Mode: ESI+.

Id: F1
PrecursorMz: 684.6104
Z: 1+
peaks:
383.3172,17 "C23H43O4+"
411.3491,13 "C25H47O4+"
439.3772,5 "C27H51O4+"
467.4100,9 "C29H55O4+"
495.4520,2
523.4649,1
551.5028,5 "C35H67O4+"
579.5156,5
579.5410,8 "C40H69NO+•"
607.5458,1
607.5570,1
649.6403,1
680.5888,1
680.6127,1
680.6391,1
684.6180,100 "precursor"
Interpretation: The ion is C41H82NO6+. (p = 0.99). RT 9.2 min.

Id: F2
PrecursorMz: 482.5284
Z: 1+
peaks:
118.1241,1
160.1684,1
272.3002,1
282.3141,24 "C19H40N+"
286.3097,5 "C18H40NO+"
300.3267,22 "C19H42NO+"
310.3504,1
312.3658,3
328.3555,3 "C21H46NO+"
338.3781,1 "C23H48N+"
340.3883,1
352.3899,3
354.4019,1
356.3853,1
370.4033,1
382.4445,1
394.4486,2
450.5001,1
481.0111,1
482.5299,100 "precursor"
Interpretation: The ion is C32H68NO+. (p = 0.99). RT 10.2 min.

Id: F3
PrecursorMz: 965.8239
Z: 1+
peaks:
59.0627,6
536.6084,5
537.6207,1
601.5079,2
880.7437,45 "C56H98NO6+ loss of C5H11N"
907.7004,3
929.7521,11
929.7798,3
965.8239,100 "precursor"
Interpretation: The ion is C61H109N2O6+. Another ion of the same compound would help confirm this. (p = 0.91). RT 10.4 min.

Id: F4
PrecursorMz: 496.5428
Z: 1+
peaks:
282.3161,2
300.3270,100 "C19H42NO+"
328.3585,6 "C21H46NO+"
338.3783,22 "C23H48N+"
408.4568,10 "C28H58N+ loss of C5H12O"
496.5449,76 "precursor"
Interpretation: The ion is C33H70NO+. (p = 0.96). RT 10.5 min.

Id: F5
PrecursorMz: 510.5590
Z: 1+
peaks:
71.0875,1
272.2952,39 "C17H38NO+"
282.3141,1
300.3279,11 "C19H42NO+"
338.3773,3 "C23H48N+"
339.3863,1
340.3937,8 "C23H50N+"
356.3883,8 "C23H50NO+"
510.5617,100 "precursor"
Interpretation: Ion C34H72NO+, likely [M]+ of C34H72NO; structure open. (p = 0.76). RT 10.5 min.
Candidates for C34H72NO [M]+, with the chance of each: CCCCCCCCCCCCCCCCC[N+](CCO)(CCCC)CCCCCCCCCCC (in silico): 0.14; none of these: 0.86

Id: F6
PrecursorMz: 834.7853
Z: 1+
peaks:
116.1431,3
184.0748,6
427.3772,5 "C26H51O4+"
535.4485,5
535.5107,9 "C35H67O3+"
537.5237,94 "C35H69O3+"
561.5259,64 "C37H69O3+"
563.5236,17
563.5509,21
564.6248,7
564.6400,19
565.6441,8
575.4930,21
575.5157,15
577.5020,9
589.5432,28 "C38H71NO3+•"
817.7565,10
817.7896,12
817.8323,5
834.7851,100 "precursor"
Interpretation: The ion is C53H104NO5+. (p = 1.00). RT 10.8 min.

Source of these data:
Source: Mus musculus
Sample: treatment: high-fat diet; time: 16 weeks of age; material: dorsal root ganglia; strain: C57BL/6
Title: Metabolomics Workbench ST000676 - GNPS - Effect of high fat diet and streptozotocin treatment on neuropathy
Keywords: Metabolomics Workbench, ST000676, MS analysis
